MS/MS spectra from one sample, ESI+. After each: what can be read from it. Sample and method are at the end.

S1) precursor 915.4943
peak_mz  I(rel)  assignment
115.039  0.059  C5H7O3+
133.049  0.074
141.019  0.327  C6H5O4+
149.131  0.062
159.029  0.076  C6H7O5+
177.038  0.076
189.166  0.094
193.160  0.085
201.162  0.062
203.178  0.070
207.175  0.104  C14H23O+
217.197  0.071
381.312  0.089
403.336  0.068  C30H43+
409.340  0.101
421.346  0.935
422.348  0.330
423.358  0.119
439.359  1.000  C30H47O2+
440.357  0.289
441.351  0.059  C33H45+
457.368  0.469  C30H49O3+
458.371  0.197
553.391  0.077  C35H53O5+
571.400  0.110  C35H55O6+
589.410  0.102  C35H57O7+
597.385  0.069  C29H57O12+
615.385  0.073
Assignment: Ion C46H75O18+, likely [M+H]+ of C46H74O18; structure open. Retention time: 337 s.

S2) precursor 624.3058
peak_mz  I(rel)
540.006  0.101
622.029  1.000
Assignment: Unknown. Retention time: 292 s.

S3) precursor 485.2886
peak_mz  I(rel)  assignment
98.985  0.040
155.010  0.109  C3H8O5P+
173.020  0.056
313.274  1.000  C19H37O3+
314.278  0.252
Assignment: Lipid LPG 16:0 (C22H45O9P, [M+H]+), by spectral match. Retention time: 426 s.

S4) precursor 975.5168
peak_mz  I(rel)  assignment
127.038  0.065
141.018  0.281  C6H5O4+
145.051  0.127
159.028  0.151
163.060  0.401  C6H11O5+
177.040  0.110  C6H9O6+
177.165  0.059  C13H21+
189.164  0.080  C14H21+
193.160  0.057  C13H21O+
201.165  0.069  C15H21+
203.177  0.085
205.158  0.065
207.172  0.062
219.176  0.098
263.200  0.078
331.261  0.065
339.092  0.062
381.316  0.079  C27H41O+
409.350  0.060
421.347  0.361  C30H45O+
422.351  0.140
439.356  0.954
440.360  0.339
455.349  0.067
457.368  1.000  C30H49O3+
458.371  0.352
615.391  0.142  C36H55O8+
633.401  0.061  C36H57O9+
Assignment: Ion C48H79O20+, likely [M+H]+ of C48H78O20; structure open. Retention time: 307 s.

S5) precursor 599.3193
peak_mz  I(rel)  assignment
98.986  0.047
155.010  0.146  C3H8O5P+
265.252  0.048
339.290  1.000  C21H39O3+
340.295  0.227
Assignment: Ion C27H52O12P+, likely [M+H]+ of C27H51O12P; structure open. Retention time: 417 s.

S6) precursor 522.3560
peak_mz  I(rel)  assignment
104.108  0.195  C5H14NO+
125.000  0.059  C2H6O4P+
184.074  1.000  C5H15NO4P+
185.077  0.062
504.346  0.050  C26H51NO6P+ loss of H2O
522.356  0.249  C26H53NO7P+ (precursor)
Assignment: Fragments are those of a lysophosphatidylcholine. Mass fits LPC 18:1, C26H52NO7P, as [M+H]+. Retention time: 430 s.

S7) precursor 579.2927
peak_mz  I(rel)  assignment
95.089  0.052
98.986  0.114
121.101  0.080  C9H13+
135.119  0.047
155.010  1.000  C3H8O5P+
161.131  0.070
163.147  0.052
245.224  0.070
263.235  0.186
317.070  0.066
337.274  0.299  C21H37O3+
338.274  0.067
Assignment: Composition C27H48O11P+; not identified further. This ion alone may not settle the call. Retention time: 396 s.

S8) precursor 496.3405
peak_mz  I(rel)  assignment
86.098  0.041
104.108  0.210  C5H14NO+
125.000  0.074  C2H6O4P+
184.074  1.000  C5H15NO4P+
185.077  0.065
313.274  0.052  C19H37O3+
478.330  0.043  C24H49NO6P+ loss of H2O
496.341  0.179  C24H51NO7P+ (precursor)
Assignment: lysophosphatidylcholine; LPC 16:0; C24H50NO7P; [M+H]+. Retention time: 422 s.

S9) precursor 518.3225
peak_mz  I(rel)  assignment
104.108  0.234  C5H14NO+
146.982  0.156  C2H5NaO4P+
184.073  0.117
313.274  0.191  C19H37O3+
314.277  0.044
459.248  1.000  C21H41NaO7P+ loss of C3H9N
460.251  0.262
518.323  0.142  C24H50NNaO7P+ (precursor)
Assignment: [M+Na]+ of C24H50NO7P. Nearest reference: LPC 16:0; the fit is partial. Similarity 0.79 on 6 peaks. Retention time: 422 s.

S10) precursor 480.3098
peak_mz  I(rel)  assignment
308.294  1.000  C20H38NO+
309.300  0.218
310.298  0.046
337.277  0.103
Assignment: Ion C23H47NO7P+, likely [M+H]+ of C23H46NO7P; structure open. Retention time: 415 s.
Chance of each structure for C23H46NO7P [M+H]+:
- GP-NAE 18:1, CCCCCCCCC=CCCCCCCCC(=O)NCCOP(=O)(O)OCC(O)CO, p=0.49
- CCCCCCCCC=CCCCCCCCC(=O)C(CN)OP(=O)(O)OCC(O)CO, p=0.03
- none of these, p=0.48

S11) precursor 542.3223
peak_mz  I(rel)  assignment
86.098  0.043
104.108  0.296  C5H14NO+
146.982  0.186  C2H5NaO4P+
337.274  0.125  C21H37O3+
338.277  0.040
483.249  1.000  C23H41NaO7P+ loss of C3H9N
484.252  0.258
485.255  0.045
542.321  0.152  C26H50NNaO7P+ (precursor)
Assignment: Ion C26H50NNaO7P+, likely [M+Na]+ of C26H50NO7P; structure open. Likely class: Glycerophospholipids. Retention time: 411 s.

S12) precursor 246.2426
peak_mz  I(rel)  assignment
70.066  0.022
88.077  0.111
102.092  0.030
106.086  0.089
202.218  0.040
228.233  0.163  C14H30NO+ loss of H2O
229.237  0.020
246.243  1.000  C14H32NO2+ (precursor)
Assignment: Composition C14H32NO2+; not identified further. Likely class: Fatty Acyls. Retention time: 304 s.

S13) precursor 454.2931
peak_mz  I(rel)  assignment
155.011  0.041  C3H8O5P+
282.279  0.166  C18H36NO+
313.274  1.000  C19H37O3+
314.277  0.245
Assignment: Fragments are those of a lysophosphatidylethanolamine. Mass fits LPE 16:0, C21H44NO7P, as [M+H]+. Branching and the place of the chain on the backbone are not determined. Retention time: 417 s.

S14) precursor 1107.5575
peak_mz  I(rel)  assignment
141.017  0.183
145.050  0.116  C6H9O4+
159.030  0.102  C6H7O5+
163.061  0.392  C6H11O5+
177.041  0.059
285.074  0.165
295.103  0.062
321.084  0.058
381.313  0.069
403.342  0.066
421.347  0.673  C30H45O+
422.348  0.203
423.367  0.073
437.343  0.130
439.357  1.000  C30H47O2+
440.358  0.335
441.365  0.081
455.355  0.224
456.356  0.062
457.368  0.315  C30H49O3+
458.369  0.109
553.381  0.077
555.149  0.064
571.402  0.069
572.404  0.059
589.411  0.092
597.376  0.061
615.385  0.094
Assignment: [M+H]+ of C53H86O24; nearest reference CC1(C)CC2C3=CCC4C5(C)CCC(OC6OC(C(=O)O)C(O)C(O)C6OC6OC(CO)C(O)C(O)C6O)C(C)(CO)C5CCC4(C)C3(C)CCC2(C)C(OC2OCC(O)C(OC3OC(CO)C(O)C(O)C3O)C2O)C1O, or a close isomer. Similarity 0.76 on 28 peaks. Retention time: 282 s.

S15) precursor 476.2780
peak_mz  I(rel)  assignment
93.071  0.045  C7H9+
95.087  0.057  C7H11+
121.103  0.064
135.117  0.047  C10H15+
216.061  0.041
261.222  0.048  C18H29O+
304.265  0.159  C20H34NO+
305.267  0.061
335.259  1.000  C21H35O3+
336.261  0.256
Assignment: Lipid: LPE 18:3 (C23H42NO7P, [M+H]+). The chain is known only by its carbons and double bonds. Retention time: 388 s.

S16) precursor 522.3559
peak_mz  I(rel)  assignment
104.108  0.184  C5H14NO+
125.000  0.053  C2H6O4P+
184.074  1.000  C5H15NO4P+
185.076  0.061
504.346  0.055  C26H51NO6P+ loss of H2O
522.355  0.279  C26H53NO7P+ (precursor)
Assignment: [M+H]+ of LPC 18:1, C26H52NO7P (rule-based lipid annotation). Retention time: 429 s.

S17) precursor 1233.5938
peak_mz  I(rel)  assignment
109.030  0.066
127.040  0.123  C6H7O3+
141.019  0.076  C6H5O4+
145.049  0.044  C6H9O4+
169.050  0.298  C8H9O4+
187.060  0.113  C8H11O5+
211.061  0.078  C10H11O5+
229.071  0.541  C10H13O6+
230.074  0.058
289.092  1.000  C12H17O8+
290.096  0.139
421.349  0.084  C30H45O+
439.357  0.147  C30H47O2+
440.360  0.057
457.368  0.133  C30H49O3+
458.370  0.046
Assignment: Composition C59H93O27+; not identified further. Retention time: 311 s.

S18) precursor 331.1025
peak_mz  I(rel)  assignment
81.035  0.099
97.030  0.119  C5H5O2+
109.029  0.927  C6H5O2+
127.039  1.000  C6H7O3+
139.039  0.060  C7H7O3+
169.049  0.080  C8H9O4+
Assignment: Composition C14H19O9+; not identified further. Likely class: Carboxylic acids and derivatives. Retention time: 324 s.
Chance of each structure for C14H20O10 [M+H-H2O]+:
- CC(=O)OCC1OC(O)C(OC(C)=O)C(OC(C)=O)C1OC(C)=O, p=0.18
- none of these, p=0.82

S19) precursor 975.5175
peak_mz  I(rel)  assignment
141.019  0.308  C6H5O4+
145.050  0.145  C6H9O4+
159.028  0.164
163.061  0.346  C6H11O5+
164.066  0.063
189.163  0.100  C14H21+
207.175  0.079  C14H23O+
215.177  0.056
233.192  0.055
263.203  0.054
321.071  0.078
339.087  0.060  C19H15O6+
381.315  0.123  C27H41O+
399.331  0.057
421.348  0.374  C30H45O+
422.350  0.094
423.358  0.059
439.358  0.946  C30H47O2+
440.362  0.230
441.374  0.065  C30H49O2+
457.368  1.000  C30H49O3+
458.372  0.319
459.373  0.067
471.349  0.065  C30H47O4+
597.383  0.059
615.387  0.126
616.384  0.069
633.400  0.062  C36H57O9+
Assignment: Ion C48H79O20+, likely [M+H]+ of C48H78O20; structure open. Retention time: 288 s.

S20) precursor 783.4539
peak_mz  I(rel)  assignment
133.051  0.068
135.116  0.087
141.019  0.480  C6H5O4+
149.132  0.087  C11H17+
159.029  0.151  C6H7O5+
175.149  0.069  C13H19+
189.164  0.078  C14H21+
193.161  0.078
201.165  0.109
203.183  0.125
207.173  0.087
215.182  0.072
219.174  0.150  C15H23O+
233.189  0.074
245.191  0.069  C17H25O+
263.200  0.140
331.264  0.080  C22H35O2+
381.315  0.089  C27H41O+
399.326  0.070  C27H43O2+
421.346  0.532
422.351  0.156
427.361  0.061
439.357  1.000  C30H47O2+
440.359  0.300
441.366  0.073
457.368  0.983  C30H49O3+
458.371  0.353
615.387  0.110
Assignment: Ion C41H67O14+, likely [M+H]+ of C41H66O14; structure open. Retention time: 335 s.

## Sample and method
Source given for the study: food metagenome
Mass spectrometer: maXis
Preparation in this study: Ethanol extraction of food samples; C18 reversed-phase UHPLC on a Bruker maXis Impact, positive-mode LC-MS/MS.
Material: soybeans, organic
Food group: Soybeans_cooked_fat_not_added_in_cooking
Method: 10 ul injection
Extract: ethanol
Dataset: GFOP - Food - Plate15 grain
MassIVE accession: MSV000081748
